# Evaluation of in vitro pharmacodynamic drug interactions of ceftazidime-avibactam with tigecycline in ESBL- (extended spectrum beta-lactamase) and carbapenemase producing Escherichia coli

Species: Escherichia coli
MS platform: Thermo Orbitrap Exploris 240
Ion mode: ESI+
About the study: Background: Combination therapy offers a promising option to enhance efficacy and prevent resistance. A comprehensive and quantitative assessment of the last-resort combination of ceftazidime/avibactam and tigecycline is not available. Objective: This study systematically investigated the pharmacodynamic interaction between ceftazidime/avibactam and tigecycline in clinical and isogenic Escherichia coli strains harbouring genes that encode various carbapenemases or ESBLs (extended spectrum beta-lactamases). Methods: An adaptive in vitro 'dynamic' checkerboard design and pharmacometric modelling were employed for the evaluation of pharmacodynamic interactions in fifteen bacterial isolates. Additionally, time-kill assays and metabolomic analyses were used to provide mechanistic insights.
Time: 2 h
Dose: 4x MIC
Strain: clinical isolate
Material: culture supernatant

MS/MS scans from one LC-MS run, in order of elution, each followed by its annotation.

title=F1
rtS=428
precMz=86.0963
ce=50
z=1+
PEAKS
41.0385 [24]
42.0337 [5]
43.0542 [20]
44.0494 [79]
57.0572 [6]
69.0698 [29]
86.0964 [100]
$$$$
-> Peaks explained: 69.0698 C5H9+, 44.0494 C2H6N+. The ion is C5H12N+. Possibly formed in the source. Confidence 1.00.

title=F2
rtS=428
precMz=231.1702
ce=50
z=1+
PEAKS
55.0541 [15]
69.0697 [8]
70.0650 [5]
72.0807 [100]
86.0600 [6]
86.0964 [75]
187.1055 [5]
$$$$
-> Characteristic ions: 86.0964 leucine/isoleucine immonium, 72.0807 valine immonium. Tentative: ValylIsoleucine (C11H22N2O3, [M+H]+), CCC(C)C(NC(=O)C(N)C(C)C)C(=O)O, or a close isomer.

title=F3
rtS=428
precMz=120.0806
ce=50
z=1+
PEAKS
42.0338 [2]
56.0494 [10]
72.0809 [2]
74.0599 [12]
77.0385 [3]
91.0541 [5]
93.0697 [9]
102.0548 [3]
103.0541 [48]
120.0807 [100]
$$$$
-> Main product ions: 103.0541 C8H7+, 93.0697 C7H9+, 91.0541 C7H7+, 56.0494 C3H6N+. The ion is C8H10N+. Possibly formed in the source. Confidence 1.00.

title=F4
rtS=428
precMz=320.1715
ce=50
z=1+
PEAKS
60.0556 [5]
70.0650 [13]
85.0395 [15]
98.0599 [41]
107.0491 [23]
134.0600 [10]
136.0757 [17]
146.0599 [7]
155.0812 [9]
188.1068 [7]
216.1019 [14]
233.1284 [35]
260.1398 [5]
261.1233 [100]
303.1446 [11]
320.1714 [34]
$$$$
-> Likely formula C15H21N5O3 ([M+H]+, ion C15H22N5O3+). Confidence 0.99.
Structure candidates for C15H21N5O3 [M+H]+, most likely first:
  N=C(N)NCCCC1NC(=O)C(Cc2ccc(O)cc2)NC1=O, p=50%
  something else, p=50%

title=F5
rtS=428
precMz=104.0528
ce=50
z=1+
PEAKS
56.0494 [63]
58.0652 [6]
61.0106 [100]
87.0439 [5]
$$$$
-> Peaks explained: 61.0106 C2H5S+, 58.0652 C3H8N+, 56.0494 C3H6N+. The ion is C4H10NS+. Confidence 1.00.

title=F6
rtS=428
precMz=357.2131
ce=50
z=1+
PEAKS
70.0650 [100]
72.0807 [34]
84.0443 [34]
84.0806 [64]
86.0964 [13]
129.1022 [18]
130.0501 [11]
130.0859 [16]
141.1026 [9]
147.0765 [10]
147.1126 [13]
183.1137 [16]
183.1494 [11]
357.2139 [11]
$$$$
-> Assigned ions: 130.0859 C6H12NO2+, 129.1022 C6H13N2O+, 84.0806 C5H10N+, 84.0443 C4H6NO+, 72.0807 C4H10N+, 70.0650 C4H8N+. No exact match. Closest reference: PyroGlu-Pro-Lys, NCCCCC(NC(=O)C1CCCN1C(=O)C1CCC(=O)N1)C(=O)O ([M+H]+ 355.1976), shifted by +2.0157 (+H2). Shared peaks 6, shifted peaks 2. Formula C16H28N4O5, [M+H]+. Likely change: two more hydrogens (a reduced form). The formula is firmer than the structure.

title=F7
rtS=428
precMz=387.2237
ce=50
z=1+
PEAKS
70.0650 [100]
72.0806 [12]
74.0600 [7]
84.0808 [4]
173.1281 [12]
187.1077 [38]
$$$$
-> Fragment formulas: 187.1077 C8H15N2O3+, 173.1281 C8H17N2O2+, 72.0806 C4H10N+, 70.0650 C4H8N+. Likely formula C17H30N4O6 ([M+H]+, ion C17H31N4O6+). Confidence 0.97.
Structure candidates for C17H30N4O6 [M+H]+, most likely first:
  CC(NC(=O)C1CCCN1C(=O)C(NC(=O)C(N)C(C)O)C(C)C)C(=O)O (in silico), p=17%
  something else, p=83%

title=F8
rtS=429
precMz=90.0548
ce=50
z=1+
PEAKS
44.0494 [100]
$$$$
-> The ion is C3H8NO2+. Confidence 1.00.
Structure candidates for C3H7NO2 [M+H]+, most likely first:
  Alanine, CC(N)C(=O)O, p=34%
  something else, p=66%

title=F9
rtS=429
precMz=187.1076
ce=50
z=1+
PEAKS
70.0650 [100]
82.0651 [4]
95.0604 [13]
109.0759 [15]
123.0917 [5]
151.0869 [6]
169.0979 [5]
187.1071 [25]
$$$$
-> Fragment formulas: 169.0979 C8H13N2O2+, 151.0869 C8H11N2O+, 123.0917 C7H11N2+, 109.0759 C6H9N2+, 95.0604 C5H7N2+, 70.0650 C4H8N+. The ion is C8H15N2O3+. Possibly formed in the source. Confidence 1.00.

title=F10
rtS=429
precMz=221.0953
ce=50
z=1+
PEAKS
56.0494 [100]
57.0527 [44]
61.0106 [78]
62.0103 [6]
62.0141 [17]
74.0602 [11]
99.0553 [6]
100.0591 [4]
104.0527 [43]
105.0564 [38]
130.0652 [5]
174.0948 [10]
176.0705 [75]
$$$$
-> Peaks explained: 61.0106 C2H5S+, 56.0494 C3H6N+. Likely formula C8H16N2O3S ([M+H]+, ion C8H17N2O3S+). Confidence 0.99.
Structure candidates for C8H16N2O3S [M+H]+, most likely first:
  H-Met-Ala-OH, CSCCC(N)C(=O)NC(C)C(=O)O, p=43%
  Alanyl-methionine, CSCCC(NC(=O)C(C)N)C(=O)O, p=16%
  something else, p=41%

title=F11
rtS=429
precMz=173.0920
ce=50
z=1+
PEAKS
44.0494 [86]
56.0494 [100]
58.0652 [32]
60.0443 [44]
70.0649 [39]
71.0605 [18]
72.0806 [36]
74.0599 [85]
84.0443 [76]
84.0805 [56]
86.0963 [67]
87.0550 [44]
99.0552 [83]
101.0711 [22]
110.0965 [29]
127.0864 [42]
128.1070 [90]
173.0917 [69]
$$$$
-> The ion is C7H13N2O3+. Confidence 0.94.

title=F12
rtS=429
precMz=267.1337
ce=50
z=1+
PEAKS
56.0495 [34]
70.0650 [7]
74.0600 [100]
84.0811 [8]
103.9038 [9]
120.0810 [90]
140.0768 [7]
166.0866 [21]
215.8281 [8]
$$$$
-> Main product ions: 120.0810 C8H10N+, 74.0600 C3H8NO+. [M+H]+ of C13H18N2O4: H-Thr-Phe-OH, CC(O)C(N)C(=O)NC(Cc1ccccc1)C(=O)O, or an isomer much like it. Confidence 0.91.
Structure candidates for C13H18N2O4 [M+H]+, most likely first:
  H-Thr-Phe-OH, CC(O)C(N)C(=O)NC(Cc1ccccc1)C(=O)O, p=91%
  something else, p=9%
